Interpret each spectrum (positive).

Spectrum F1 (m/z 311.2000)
- MAJOR, 15-100%: 311.1999 [C21H27O2+ (precursor)]
- MINOR, 0-15%: 81.0699 [C6H9+]; 95.0855 [C7H11+]; 105.0697 [C8H9+]; 107.0857 [C8H11+]; 117.0700 [C9H9+]; 129.0699 [C10H9+]; 131.0856 [C10H11+]; 133.1011 [C10H13+]; 135.1166 [C10H15+]; 141.0703 [C11H9+]; 143.0853 [C11H11+]; 145.1007 [C11H13+]; 155.0858 [C12H11+]; 157.1007 [C12H13+]; 159.1165 [C12H15+]; 167.0852 [C13H11+]; 169.1008 [C13H13+]; 171.1167 [C13H15+]; 181.1011 [C14H13+]; 183.1165 [C14H15+]; 193.1009 [C15H13+]; 195.1166 [C15H15+]; 197.1326 [C15H17+]; 209.1328 [C16H17+]; 229.1219 [C15H17O2+]; 237.1630 [C18H21+]; 239.1790 [C18H23+]; 249.1639 [C19H21+]; 251.1794 [C19H23+]; 252.1857; 265.1942 [C20H25+]; 275.1784 [C21H23+]; 283.1664; 283.2049 [C20H27O+]; 293.1905 [C21H25O+]
-> Composition C21H27O2+; not identified further. Confidence 1.00. RT = 3.0 min

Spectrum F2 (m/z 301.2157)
- MAJOR, 15-100%: 265.1952 [C20H25+]; 283.2056 [C20H27O+]; 301.2152 [C20H29O2+ (precursor)]
- MINOR, 0-15%: 78.8801; 79.0546 [C6H7+]; 81.0701 [C6H9+]; 91.0545 [C7H7+]; 105.0703 [C8H9+]; 107.0855 [C8H11+]; 119.0860 [C9H11+]; 128.1065; 133.1016 [C10H13+]; 147.1170 [C11H15+]; 157.1003 [C12H13+]; 159.1168 [C12H15+]; 175.1109 [C12H15O+]; 197.1329 [C15H17+]
-> Composition C20H29O2+; not identified further. Confidence 0.99. RT = 3.0 min.
Candidates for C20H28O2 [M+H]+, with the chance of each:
CC12CCC(O)CC1=CCC1C2CCC2(C)C(=O)C3CC3C12 (11%)
CC12C=C(C=O)CC1C1CC=C3CC(O)CCC3(C)C1CC2 (8%)
C=C1CCC2C3C(=O)CC4CC(=O)CCC4(C)C3CCC12C (5%)
C=C1C(=O)CC2C3CC=C4CC(O)CCC4(C)C3CCC12C (5%)
C#CC12CCC3C(CC=C4CC(O)CCC43C)C1CCC2O (4%)
not listed (67%)

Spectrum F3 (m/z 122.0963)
- MAJOR, 15-100%: 105.0699 [C8H9+]; 122.0964 [C8H12N+ (precursor)]
- MINOR, 0-15%: 53.0392; 56.9651; 67.0546; 70.0128; 72.9373; 79.0183; 79.0544 [C6H7+]; 81.0703 [C6H9+]; 88.0231; 90.9476; 91.0540; 93.0699 [C7H9+]; 94.0653 [C6H8N+]; 95.0492; 95.0854 [C7H11+]; 97.0074; 100.0243; 106.0732; 107.0731; 116.9664
-> Composition C8H12N+; not identified further. Class: Benzene and substituted derivatives. Confidence 1.00. RT = 3.0 min

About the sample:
Species: Rattus norvegicus
MS platform: Q Exactive
Preparation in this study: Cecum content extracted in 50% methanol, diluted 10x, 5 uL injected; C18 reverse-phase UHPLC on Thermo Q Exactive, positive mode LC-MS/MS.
Run details: extract: 50% MeOH; material: cecum; setting: site NY; method: C18 reverse phase, positive mode, Q Exactive
Dataset: CMI - SEED - Cecum Metabolomics
Accession: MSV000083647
